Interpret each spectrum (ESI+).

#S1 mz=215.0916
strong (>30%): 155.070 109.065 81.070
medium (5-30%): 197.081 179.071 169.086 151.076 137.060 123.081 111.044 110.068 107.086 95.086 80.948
Ion formula C10H15O5+; adduct and structure open. RT = 1.7 min.
Peaks:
197.081 C10H13O4+ (H2O lost)
179.071 C10H11O3+ (2 H2O lost)
169.086 C9H13O3+ (CH2O2 lost)
155.070 C8H11O3+ (C2H4O2 lost)
151.076 C9H11O2+ (CH2O2 + H2O lost)
137.060 C8H9O2+ (C2H6O3 lost)
111.044 C6H7O2+
109.065 C7H9O+
107.086 C8H11+
95.086 C7H11+
81.070 C6H9+

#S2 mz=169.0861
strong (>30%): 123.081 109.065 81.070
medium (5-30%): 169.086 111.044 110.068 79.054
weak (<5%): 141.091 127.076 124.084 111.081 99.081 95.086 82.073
Level 3: related to the [M+H]+ ion of 4-hydroxy-3-methylbenzoic acid, Cc1cc(C(=O)O)ccc1O, with +CH4 (+16.0313 Da). So [M+H]+ of C9H12O3. The formula is firmer than the structure. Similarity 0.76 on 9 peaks. RT = 1.7 min.
Peaks:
169.086 C9H13O3+ (precursor)
141.091 C8H13O2+ (CO lost)
127.076 C7H11O2+ (C2H2O lost)
111.081 C7H11O+ (C2H2O2 lost)
111.044 C6H7O2+ (C3H6O lost)
109.065 C7H9O+ (C2H4O2 lost)
95.086 C7H11+ (C2H2O3 lost)
81.070 C6H9+ (C3H4O3 lost)
79.054 C6H7+ (C3H6O3 lost)

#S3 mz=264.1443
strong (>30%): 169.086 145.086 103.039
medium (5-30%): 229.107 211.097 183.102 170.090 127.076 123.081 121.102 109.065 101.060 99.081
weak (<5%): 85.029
Ion formula C11H22NO6+; adduct and structure open. RT = 1.7 min.
Peaks:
229.107 C11H17O5+ (H2O + NH3 lost)
211.097 C11H15O4+ (2 H2O + NH3 lost)
183.102 C10H15O3+ (CH7NO3 lost)
169.086 C9H13O3+ (C2H9NO3 lost)
145.086 C7H13O3+
127.076 C7H11O2+
109.065 C7H9O+
103.039 C4H7O3+
101.060 C5H9O2+
99.081 C6H11O+
85.029 C4H5O2+

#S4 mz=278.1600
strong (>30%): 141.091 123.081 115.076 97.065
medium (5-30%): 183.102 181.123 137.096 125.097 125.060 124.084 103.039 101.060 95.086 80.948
Ion C12H24NO6+, likely [M+NH4]+ of C12H20O6; structure open. RT = 1.8 min.
Peaks:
183.102 C10H15O3+ (C2H9NO3 lost)
181.123 C11H17O2+ (CH7NO4 lost)
141.091 C8H13O2+
125.097 C8H13O+
125.060 C7H9O2+
115.076 C6H11O2+
103.039 C4H7O3+
101.060 C5H9O2+
97.065 C6H9O+
95.086 C7H11+

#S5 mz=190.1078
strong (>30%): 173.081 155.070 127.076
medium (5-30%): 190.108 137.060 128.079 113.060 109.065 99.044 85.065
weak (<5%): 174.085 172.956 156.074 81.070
Ion C8H16NO4+, likely [M+NH4]+ of C8H12O4; structure open. RT = 1.8 min.
Candidates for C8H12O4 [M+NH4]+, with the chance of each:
CC1(CCC(=O)O)CCC(=O)O1 (in silico): 0.11
2-(7-oxooxepan-2-yl)acetic acid, O=C(O)CC1CCCCC(=O)O1: 0.08
CC1(C)OC(=O)CC1CC(=O)O: 0.04
2-(3,3-dimethyl-5-oxooxolan-2-yl)acetic acid, CC1(C)CC(=O)OC1CC(=O)O: 0.04
not listed: 0.73
Peaks:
190.108 C8H16NO4+ (precursor)
173.081 C8H13O4+ (NH3 lost)
155.070 C8H11O3+ (H2O + NH3 lost)
137.060 C8H9O2+ (2 H2O + NH3 lost)
127.076 C7H11O2+ (CH5NO2 lost)
113.060 C6H9O2+ (C2H7NO2 lost)
109.065 C7H9O+ (CH7NO3 lost)
99.044 C5H7O2+ (C3H9NO2 lost)
85.065 C5H9O+
81.070 C6H9+

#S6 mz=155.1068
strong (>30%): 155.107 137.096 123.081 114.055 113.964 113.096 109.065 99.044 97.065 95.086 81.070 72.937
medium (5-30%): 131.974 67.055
Ion formula C9H15O2+; adduct and structure open. RT = 1.8 min.
Peaks:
155.107 C9H15O2+ (precursor)
113.096 C7H13O+ (C2H2O lost)
109.065 C7H9O+ (C2H6O lost)
99.044 C5H7O2+ (C4H8 lost)
97.065 C6H9O+ (C3H6O lost)
95.086 C7H11+ (C2H4O2 lost)
81.070 C6H9+ (C3H6O2 lost)
67.055 C5H7+ (C4H8O2 lost)

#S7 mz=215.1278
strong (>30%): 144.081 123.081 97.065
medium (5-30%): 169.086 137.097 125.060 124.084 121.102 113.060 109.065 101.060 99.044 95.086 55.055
Ion C11H19O4+, likely [M+H]+ of C11H18O4; structure open. RT = 1.9 min.
Peaks:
169.086 C9H13O3+ (C2H6O lost)
125.060 C7H9O2+ (C4H10O2 lost)
113.060 C6H9O2+
109.065 C7H9O+
101.060 C5H9O2+
99.044 C5H7O2+
97.065 C6H9O+
95.086 C7H11+
55.055 C4H7+

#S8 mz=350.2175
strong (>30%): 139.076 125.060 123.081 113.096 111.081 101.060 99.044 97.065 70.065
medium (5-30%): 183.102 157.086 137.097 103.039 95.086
Ion formula C16H32NO7+; adduct and structure open. RT = 1.9 min.
Peaks:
183.102 C10H15O3+
157.086 C8H13O3+
139.076 C8H11O2+
125.060 C7H9O2+
113.096 C7H13O+
111.081 C7H11O+
103.039 C4H7O3+
101.060 C5H9O2+
99.044 C5H7O2+
97.065 C6H9O+
95.086 C7H11+

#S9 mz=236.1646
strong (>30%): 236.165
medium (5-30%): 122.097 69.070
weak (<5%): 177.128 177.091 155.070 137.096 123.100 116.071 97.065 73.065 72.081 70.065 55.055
Ion formula C14H22NO2+; adduct and structure open. RT = 2.0 min.
Candidates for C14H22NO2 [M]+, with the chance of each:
6-(2,4,6-trimethylpyridin-1-ium-1-yl)hexanoic acid, Cc1cc(C)[n+](CCCCCC(=O)O)c(C)c1: 0.13
CCc1ccc(C)[n+](CCCCCC(=O)O)c1 (in silico): 0.06
not listed: 0.81
Peaks:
236.165 C14H22NO2+ (precursor)
177.128 C12H17O+ (C2H5NO lost)
177.091 C11H13O2+ (C3H9N lost)
122.097 C8H12N+
116.071 C5H10NO2+
97.065 C6H9O+
73.065 C4H9O+
72.081 C4H10N+
70.065 C4H8N+
69.070 C5H9+
55.055 C4H7+

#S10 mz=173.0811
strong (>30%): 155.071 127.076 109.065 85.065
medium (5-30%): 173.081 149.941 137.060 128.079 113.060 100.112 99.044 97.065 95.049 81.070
Ion C8H13O4+, likely [M+H]+ of C8H12O4; structure open. RT = 2.0 min.
Peaks:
173.081 C8H13O4+ (precursor)
155.071 C8H11O3+ (H2O lost)
137.060 C8H9O2+ (2 H2O lost)
127.076 C7H11O2+ (CH2O2 lost)
113.060 C6H9O2+ (C2H4O2 lost)
109.065 C7H9O+ (CH2O2 + H2O lost)
99.044 C5H7O2+ (C3H6O2 lost)
97.065 C6H9O+ (C2H4O3 lost)
95.049 C6H7O+ (C2H6O3 lost)
85.065 C5H9O+ (C3H4O3 lost)
81.070 C6H9+ (C2H4O4 lost)

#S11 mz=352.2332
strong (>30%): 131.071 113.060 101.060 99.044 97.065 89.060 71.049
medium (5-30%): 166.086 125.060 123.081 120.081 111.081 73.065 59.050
Ion C16H34NO7+, likely [M+NH4]+ of C16H30O7; structure open. RT = 2.0 min.
Peaks:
166.086 C9H12NO2+
131.071 C6H11O3+
125.060 C7H9O2+
113.060 C6H9O2+
111.081 C7H11O+
101.060 C5H9O2+
99.044 C5H7O2+
97.065 C6H9O+
89.060 C4H9O2+
73.065 C4H9O+
71.049 C4H7O+
59.050 C3H7O+

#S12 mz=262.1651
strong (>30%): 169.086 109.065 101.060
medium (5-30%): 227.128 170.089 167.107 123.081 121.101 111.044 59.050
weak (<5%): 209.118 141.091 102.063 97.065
Ion C12H24NO5+, likely [M+NH4]+ of C12H20O5; structure open. RT = 2.0 min.
Peaks:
227.128 C12H19O4+ (H2O + NH3 lost)
209.118 C12H17O3+ (2 H2O + NH3 lost)
169.086 C9H13O3+ (C3H11NO2 lost)
167.107 C10H15O2+ (C2H9NO3 lost)
141.091 C8H13O2+
111.044 C6H7O2+
109.065 C7H9O+
101.060 C5H9O2+
97.065 C6H9O+
59.050 C3H7O+

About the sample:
Organism: Mus musculus
MS platform: Q Exactive
Study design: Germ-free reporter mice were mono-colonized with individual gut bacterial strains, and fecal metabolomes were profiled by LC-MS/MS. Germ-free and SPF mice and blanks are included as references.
Material: feces
Treatment: mono-colonized with Clostridium ramosum
Project: Mono-Colonized GF Reporter Mice
Tags: Germ-free, Mouse
